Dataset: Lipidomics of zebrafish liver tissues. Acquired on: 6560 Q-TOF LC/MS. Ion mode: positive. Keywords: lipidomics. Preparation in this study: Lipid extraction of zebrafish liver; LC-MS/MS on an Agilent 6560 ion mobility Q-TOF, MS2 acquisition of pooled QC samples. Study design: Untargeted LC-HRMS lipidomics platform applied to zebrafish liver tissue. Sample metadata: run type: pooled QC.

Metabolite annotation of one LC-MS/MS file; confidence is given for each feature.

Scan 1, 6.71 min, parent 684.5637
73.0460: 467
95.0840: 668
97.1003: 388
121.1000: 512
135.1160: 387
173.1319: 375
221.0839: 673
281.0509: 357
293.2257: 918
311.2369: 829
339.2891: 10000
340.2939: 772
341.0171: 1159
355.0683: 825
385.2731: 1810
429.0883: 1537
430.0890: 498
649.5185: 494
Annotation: diacylglycerol; DG 18:1_22:6; C43H70O5; [M+NH4]+. Double-bond positions are not determined.
Assigned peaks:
  649.5185 = C43H69O4+ (loss of H2O + NH3)
  385.2731 = C25H37O3+
  339.2891 = C21H39O3+
  311.2369 = C22H31O+
  293.2257 = C22H29+
  121.1000 = C9H13+

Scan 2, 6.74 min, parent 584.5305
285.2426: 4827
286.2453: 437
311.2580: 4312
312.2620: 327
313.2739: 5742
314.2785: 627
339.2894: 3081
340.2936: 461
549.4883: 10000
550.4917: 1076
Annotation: Level 3: DG 32:1 | C35H66O5 | [M+NH4]+. Sum composition; the individual chains are not resolved.
Assigned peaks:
  339.2894 = C21H39O3+
  313.2739 = C19H37O3+
  311.2580 = C19H35O3+
  285.2426 = C17H33O3+

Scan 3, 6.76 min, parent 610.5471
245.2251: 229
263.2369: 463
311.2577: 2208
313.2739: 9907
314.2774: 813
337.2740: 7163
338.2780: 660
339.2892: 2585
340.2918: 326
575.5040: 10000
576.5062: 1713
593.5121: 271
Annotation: diacylglycerol; DG 16:0_18:2; C37H68O5; [M+NH4]+.
Assigned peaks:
  339.2892 = C21H39O3+
  313.2739 = C19H37O3+
  311.2577 = C19H35O3+
  263.2369 = C18H31O+

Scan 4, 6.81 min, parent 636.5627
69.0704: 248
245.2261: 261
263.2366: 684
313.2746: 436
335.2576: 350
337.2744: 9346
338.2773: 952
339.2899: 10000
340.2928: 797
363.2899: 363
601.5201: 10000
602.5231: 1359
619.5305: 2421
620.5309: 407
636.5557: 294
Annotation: diacylglycerol; DG 18:1_18:2; C39H70O5; [M+NH4]+.
Assigned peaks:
  636.5557 = C39H74NO5+ precursor
  263.2366 = C18H31O+

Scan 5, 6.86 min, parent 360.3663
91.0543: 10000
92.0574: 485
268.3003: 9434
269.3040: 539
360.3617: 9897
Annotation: Cetalkonium, CCCCCCCCCCCCCCCC[N+](C)(C)Cc1ccccc1 or a close isomer (C25H46N, [M]+). Class: Benzene and substituted derivatives.
Assigned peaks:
  360.3617 = C25H46N+ precursor
  91.0543 = C7H7+
Structure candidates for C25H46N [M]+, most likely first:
  Cetalkonium, CCCCCCCCCCCCCCCC[N+](C)(C)Cc1ccccc1 (97%)
  not listed (3%)

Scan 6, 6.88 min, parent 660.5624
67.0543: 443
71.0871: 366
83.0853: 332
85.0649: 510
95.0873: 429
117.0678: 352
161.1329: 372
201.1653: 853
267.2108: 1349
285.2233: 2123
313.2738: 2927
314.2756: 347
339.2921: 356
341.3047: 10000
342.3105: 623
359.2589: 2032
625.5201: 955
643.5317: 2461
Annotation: The ion is C41H74NO5+. Class: Glycerolipids.
Assigned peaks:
  359.2589 = C26H33N+•
  341.3047 = C21H41O3+
  313.2738 = C19H37O3+
  267.2108 = C20H27+
  85.0649 = C5H9O+
  67.0543 = C5H7+

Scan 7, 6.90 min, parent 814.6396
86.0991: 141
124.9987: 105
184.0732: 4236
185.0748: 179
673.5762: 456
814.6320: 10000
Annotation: phosphatidylcholine; PC 38:2; C46H88NO8P; [M+H]+. Sum composition; the individual chains are not resolved.
Assigned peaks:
  814.6320 = C46H89NO8P+ precursor
  673.5762 = C43H77O5+
  184.0732 = C5H15NO4P+

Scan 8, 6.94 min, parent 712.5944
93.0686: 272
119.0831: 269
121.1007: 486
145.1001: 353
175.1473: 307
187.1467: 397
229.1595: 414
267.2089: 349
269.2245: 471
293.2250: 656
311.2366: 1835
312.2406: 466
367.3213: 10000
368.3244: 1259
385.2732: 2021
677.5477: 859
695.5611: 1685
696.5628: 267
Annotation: DG 20:1_22:6, C45H74O5, [M+NH4]+; diacylglycerol by its class-specific fragments.
Assigned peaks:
  695.5611 = C45H75O5+ (loss of NH3)
  677.5477 = C45H73O4+ (loss of H2O + NH3)
  385.2732 = C25H37O3+
  311.2366 = C22H31O+
  293.2250 = C22H29+
  121.1007 = C9H13+

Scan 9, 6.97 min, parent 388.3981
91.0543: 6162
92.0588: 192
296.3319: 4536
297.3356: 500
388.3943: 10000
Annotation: N-Benzyldimethylstearyl ammonium, CCCCCCCCCCCCCCCCCC[N+](C)(C)Cc1ccccc1 or a close isomer (C27H50N, [M]+). Class: Benzene and substituted derivatives.
Assigned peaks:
  388.3943 = C27H50N+ precursor
  91.0543 = C7H7+
Structure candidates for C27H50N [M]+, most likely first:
  N-Benzyldimethylstearyl ammonium, CCCCCCCCCCCCCCCCCC[N+](C)(C)Cc1ccccc1 (96%)
  not listed (4%)

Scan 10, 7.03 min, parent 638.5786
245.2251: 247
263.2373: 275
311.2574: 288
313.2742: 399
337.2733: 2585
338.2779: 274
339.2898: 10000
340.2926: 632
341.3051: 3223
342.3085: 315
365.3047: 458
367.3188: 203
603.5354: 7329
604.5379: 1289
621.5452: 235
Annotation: Lipid: DG 18:1_18:1 (C39H72O5, [M+NH4]+). Chain lengths come from the fragments; sn-positions and double-bond positions are open.
Assigned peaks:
  365.3047 = C23H41O3+
  341.3051 = C21H41O3+
  337.2733 = C21H37O3+

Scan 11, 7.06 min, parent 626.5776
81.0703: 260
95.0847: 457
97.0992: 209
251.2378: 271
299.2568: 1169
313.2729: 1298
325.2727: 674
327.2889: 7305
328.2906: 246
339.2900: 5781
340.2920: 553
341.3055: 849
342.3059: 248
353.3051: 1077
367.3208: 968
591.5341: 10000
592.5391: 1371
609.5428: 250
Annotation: Head-group and chain ions give diacylglycerol: DG 17:0_18:1, C38H72O5, [M+NH4]+.
Assigned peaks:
  591.5341 = C38H71O4+ (loss of H2O + NH3)
  367.3208 = C23H43O3+
  353.3051 = C22H41O3+
  327.2889 = C20H39O3+
  325.2727 = C20H37O3+
  313.2729 = C19H37O3+
  299.2568 = C18H35O3+
  95.0847 = C7H11+

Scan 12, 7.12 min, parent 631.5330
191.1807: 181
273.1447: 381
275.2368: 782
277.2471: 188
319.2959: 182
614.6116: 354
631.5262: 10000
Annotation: Best ion formula, uncertain: C38H72NaO5+.
Assigned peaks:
  631.5262 = C38H72NaO5+ precursor
  319.2959 = C20H40NaO+
  275.2368 = C19H31O+

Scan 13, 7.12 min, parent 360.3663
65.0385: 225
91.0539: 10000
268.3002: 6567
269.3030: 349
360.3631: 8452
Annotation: Cetalkonium, CCCCCCCCCCCCCCCC[N+](C)(C)Cc1ccccc1 or a close isomer (C25H46N, [M]+). Class: Benzene and substituted derivatives.
Assigned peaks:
  360.3631 = C25H46N+ precursor
  268.3002 = C18H38N+ (loss of C7H8)
  91.0539 = C7H7+
Structure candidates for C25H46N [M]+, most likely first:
  Cetalkonium, CCCCCCCCCCCCCCCC[N+](C)(C)Cc1ccccc1 (96%)
  not listed (4%)

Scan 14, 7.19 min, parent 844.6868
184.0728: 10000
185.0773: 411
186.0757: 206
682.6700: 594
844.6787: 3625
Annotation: phosphatidylcholine; PC 40:1; C48H94NO8P; [M+H]+. Only the total of carbons and double bonds is known.
Assigned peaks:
  844.6787 = C48H95NO8P+ precursor
  682.6700 = C43H88NO4+
  184.0728 = C5H15NO4P+

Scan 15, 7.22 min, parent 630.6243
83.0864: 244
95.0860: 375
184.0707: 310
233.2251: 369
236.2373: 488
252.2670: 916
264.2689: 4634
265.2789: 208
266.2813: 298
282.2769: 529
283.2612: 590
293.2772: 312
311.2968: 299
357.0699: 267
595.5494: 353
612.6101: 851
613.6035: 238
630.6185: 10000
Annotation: ceramide; Cer 18:1;O2/24:1; C42H81NO3; [M+H-H2O]+.
Assigned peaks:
  630.6185 = C42H80NO2+ precursor
  264.2689 = C18H34N+
  252.2670 = C17H34N+
  236.2373 = C16H30N+
  233.2251 = C17H29+
  95.0860 = C7H11+

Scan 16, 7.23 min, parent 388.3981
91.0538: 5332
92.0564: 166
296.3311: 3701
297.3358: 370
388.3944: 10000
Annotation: N-Benzyldimethylstearyl ammonium, CCCCCCCCCCCCCCCCCC[N+](C)(C)Cc1ccccc1 or a close isomer (C27H50N, [M]+). Class: Benzene and substituted derivatives.
Assigned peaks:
  388.3944 = C27H50N+ precursor
  296.3311 = C20H42N+ (loss of C7H8)
  91.0538 = C7H7+
Structure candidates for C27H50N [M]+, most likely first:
  N-Benzyldimethylstearyl ammonium, CCCCCCCCCCCCCCCCCC[N+](C)(C)Cc1ccccc1 (96%)
  not listed (4%)

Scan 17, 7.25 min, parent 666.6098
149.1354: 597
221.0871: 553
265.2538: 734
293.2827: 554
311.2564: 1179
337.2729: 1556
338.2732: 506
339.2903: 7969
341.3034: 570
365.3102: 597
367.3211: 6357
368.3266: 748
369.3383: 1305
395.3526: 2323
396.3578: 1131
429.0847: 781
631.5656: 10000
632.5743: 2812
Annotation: The ion is C41H80NO5+. Class: Glycerolipids.
Assigned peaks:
  632.5743 = C41H76O4+•
  631.5656 = C41H75O4+ (loss of H2O + NH3)
  341.3034 = C21H41O3+
  339.2903 = C24H37N+•
  337.2729 = C21H37O3+
  311.2564 = C19H35O3+
  293.2827 = C20H37O+

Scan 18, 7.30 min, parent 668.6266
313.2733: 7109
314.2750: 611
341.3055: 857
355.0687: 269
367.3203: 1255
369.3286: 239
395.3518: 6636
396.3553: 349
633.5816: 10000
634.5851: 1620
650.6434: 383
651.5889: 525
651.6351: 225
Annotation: DG 16:0_22:1, C41H78O5, [M+NH4]+; diacylglycerol by its class-specific fragments.
Assigned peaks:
  651.5889 = C41H79O5+ (loss of NH3)
  633.5816 = C41H77O4+ (loss of H2O + NH3)
  395.3518 = C25H47O3+
  367.3203 = C23H43O3+
  313.2733 = C19H37O3+

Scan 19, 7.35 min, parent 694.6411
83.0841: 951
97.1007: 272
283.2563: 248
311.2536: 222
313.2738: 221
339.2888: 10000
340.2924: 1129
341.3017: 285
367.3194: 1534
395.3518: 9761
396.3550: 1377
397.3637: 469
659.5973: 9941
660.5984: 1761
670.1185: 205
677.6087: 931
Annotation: Lipid: DG 18:1_22:1 (C43H80O5, [M+NH4]+).
Assigned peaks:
  659.5973 = C43H79O4+ (loss of H2O + NH3)
  395.3518 = C25H47O3+
  367.3194 = C23H43O3+
  339.2888 = C21H39O3+

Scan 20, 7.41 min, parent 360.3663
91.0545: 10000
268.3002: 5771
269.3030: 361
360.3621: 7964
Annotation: Cetalkonium, CCCCCCCCCCCCCCCC[N+](C)(C)Cc1ccccc1 or a close isomer (C25H46N, [M]+). Class: Benzene and substituted derivatives.
Assigned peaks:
  360.3621 = C25H46N+ precursor
  268.3002 = C18H38N+ (loss of C7H8)
  91.0545 = C7H7+
Structure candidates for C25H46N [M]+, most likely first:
  Cetalkonium, CCCCCCCCCCCCCCCC[N+](C)(C)Cc1ccccc1 (96%)
  not listed (4%)

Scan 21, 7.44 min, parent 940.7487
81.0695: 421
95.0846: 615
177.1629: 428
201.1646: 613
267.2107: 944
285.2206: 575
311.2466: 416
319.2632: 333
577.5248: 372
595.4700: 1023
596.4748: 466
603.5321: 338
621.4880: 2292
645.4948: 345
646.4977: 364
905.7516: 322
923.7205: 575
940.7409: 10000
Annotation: Best ion formula, uncertain: C61H98NO6+.
Assigned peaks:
  940.7409 = C61H98NO6+ precursor
  645.4948 = C39H67NO6+•
  621.4880 = C41H65O4+
  603.5321 = C39H71O4+
  595.4700 = C39H63O4+
  319.2632 = C21H35O2+
  285.2206 = C20H29O+
  267.2107 = C20H27+
  177.1629 = C13H21+
  95.0846 = C7H11+
  81.0695 = C6H9+

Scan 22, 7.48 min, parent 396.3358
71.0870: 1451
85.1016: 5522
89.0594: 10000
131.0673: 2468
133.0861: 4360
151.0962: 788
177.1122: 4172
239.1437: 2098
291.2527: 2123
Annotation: C20H46NO6+; most likely C20H42O6 as [M+NH4]+. No structure assigned. Class: Organooxygen compounds.
Assigned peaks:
  291.2527 = C16H35O4+
  177.1122 = C8H17O4+
  151.0962 = C6H15O4+
  133.0861 = C6H13O3+
  89.0594 = C4H9O2+
  85.1016 = C6H13+
Structure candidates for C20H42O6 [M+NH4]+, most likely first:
  2-[2-[2-[2-(2-decoxyethoxy)ethoxy]ethoxy]ethoxy]ethanol, CCCCCCCCCCOCCOCCOCCOCCOCCO (14%)
  CCCCCCCCC(C)OCCOCCOCCOCCOCCO (13%)
  CCCCCCC(C)CCOCCOCCOCCOCCOCCO (4%)
  CCCCCCCC(CC)OCCOCCOCCOCCOCCO (3%)
  not listed (66%)

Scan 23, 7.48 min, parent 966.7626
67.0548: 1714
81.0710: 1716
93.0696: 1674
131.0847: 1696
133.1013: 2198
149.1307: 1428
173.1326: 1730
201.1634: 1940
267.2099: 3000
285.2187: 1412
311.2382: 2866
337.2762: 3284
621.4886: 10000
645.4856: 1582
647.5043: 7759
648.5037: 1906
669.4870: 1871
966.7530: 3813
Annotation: The ion is C63H100NO6+. Class: Glycerolipids.
Assigned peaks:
  966.7530 = C63H100NO6+ precursor
  669.4870 = C45H65O4+
  647.5043 = C46H65NO+•
  645.4856 = C43H65O4+
  621.4886 = C44H63NO+•
  337.2762 = C24H35N+•
  267.2099 = C20H27+
  201.1634 = C15H21+
  173.1326 = C13H17+
  133.1013 = C10H13+
  131.0847 = C10H11+
  93.0696 = C7H9+
  67.0548 = C5H7+

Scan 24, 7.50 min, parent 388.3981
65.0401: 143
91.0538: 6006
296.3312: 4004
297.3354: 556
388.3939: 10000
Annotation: N-Benzyldimethylstearyl ammonium, CCCCCCCCCCCCCCCCCC[N+](C)(C)Cc1ccccc1 or a close isomer (C27H50N, [M]+). Class: Benzene and substituted derivatives.
Assigned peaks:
  388.3939 = C27H50N+ precursor
  296.3312 = C20H42N+ (loss of C7H8)
  91.0538 = C7H7+
Structure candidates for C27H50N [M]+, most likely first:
  N-Benzyldimethylstearyl ammonium, CCCCCCCCCCCCCCCCCC[N+](C)(C)Cc1ccccc1 (96%)
  not listed (4%)

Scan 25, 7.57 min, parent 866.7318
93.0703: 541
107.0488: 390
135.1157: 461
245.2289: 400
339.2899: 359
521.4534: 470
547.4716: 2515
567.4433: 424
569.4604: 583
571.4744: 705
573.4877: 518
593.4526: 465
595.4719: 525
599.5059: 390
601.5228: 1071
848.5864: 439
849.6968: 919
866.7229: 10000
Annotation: Lipid: TG 52:7 (C55H92O6, [M+NH4]+).
Assigned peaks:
  866.7229 = C55H96NO6+ precursor
  849.6968 = C55H93O6+ (loss of NH3)
  595.4719 = C39H63O4+
  573.4877 = C37H65O4+
  547.4716 = C35H63O4+
  135.1157 = C10H15+
  107.0488 = C7H7O+
  93.0703 = C7H9+

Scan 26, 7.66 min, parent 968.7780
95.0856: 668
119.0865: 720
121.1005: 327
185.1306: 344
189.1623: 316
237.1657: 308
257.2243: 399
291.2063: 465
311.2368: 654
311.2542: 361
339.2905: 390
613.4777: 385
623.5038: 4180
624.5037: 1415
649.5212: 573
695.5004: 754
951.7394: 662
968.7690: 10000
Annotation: triacylglycerol; TG 60:12; C63H98O6; [M+NH4]+.
Assigned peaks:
  968.7690 = C63H102NO6+ precursor
  951.7394 = C63H99O6+ (loss of NH3)
  695.5004 = C47H67O4+
  649.5212 = C46H67NO+•
  623.5038 = C41H67O4+
  311.2368 = C22H31O+
  121.1005 = C9H13+
  95.0856 = C7H11+

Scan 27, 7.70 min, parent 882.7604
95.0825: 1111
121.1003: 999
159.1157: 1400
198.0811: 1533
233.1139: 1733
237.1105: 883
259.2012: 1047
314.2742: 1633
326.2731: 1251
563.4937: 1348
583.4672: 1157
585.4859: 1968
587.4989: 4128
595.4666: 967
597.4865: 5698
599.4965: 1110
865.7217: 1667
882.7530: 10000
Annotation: Lipid: TG 53:6 (C56H96O6, [M+NH4]+).
Assigned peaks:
  882.7530 = C56H100NO6+ precursor
  597.4865 = C39H65O4+
  585.4859 = C38H65O4+
  159.1157 = C12H15+
  121.1003 = C9H13+

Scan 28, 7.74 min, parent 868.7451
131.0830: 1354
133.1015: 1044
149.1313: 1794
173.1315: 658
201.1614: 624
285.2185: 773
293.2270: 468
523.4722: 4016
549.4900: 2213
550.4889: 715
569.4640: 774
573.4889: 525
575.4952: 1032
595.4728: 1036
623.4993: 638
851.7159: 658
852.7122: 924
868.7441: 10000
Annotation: Formula only (level 4): ion C55H98NO6+; adduct uncertain.
Assigned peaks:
  868.7441 = C55H98NO6+ precursor
  549.4900 = C38H63NO+•
  523.4722 = C33H63O4+
  173.1315 = C13H17+
  149.1313 = C11H17+
  133.1015 = C10H13+

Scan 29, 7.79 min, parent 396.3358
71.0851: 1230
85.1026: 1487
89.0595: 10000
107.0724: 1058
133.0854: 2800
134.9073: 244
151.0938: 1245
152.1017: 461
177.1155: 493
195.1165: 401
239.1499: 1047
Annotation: C20H46NO6+; most likely C20H42O6 as [M+NH4]+. No structure assigned. Class: Organooxygen compounds.
Assigned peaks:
  133.0854 = C6H13O3+
  89.0595 = C4H9O2+
  71.0851 = C5H11+
Structure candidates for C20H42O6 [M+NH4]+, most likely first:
  2-[2-[2-[2-(2-decoxyethoxy)ethoxy]ethoxy]ethoxy]ethanol, CCCCCCCCCCOCCOCCOCCOCCOCCO (14%)
  CCCCCCCCC(C)OCCOCCOCCOCCOCCO (13%)
  CCCCCCC(C)CCOCCOCCOCCOCCOCCO (4%)
  CCCCCCCC(CC)OCCOCCOCCOCCOCCO (3%)
  not listed (66%)
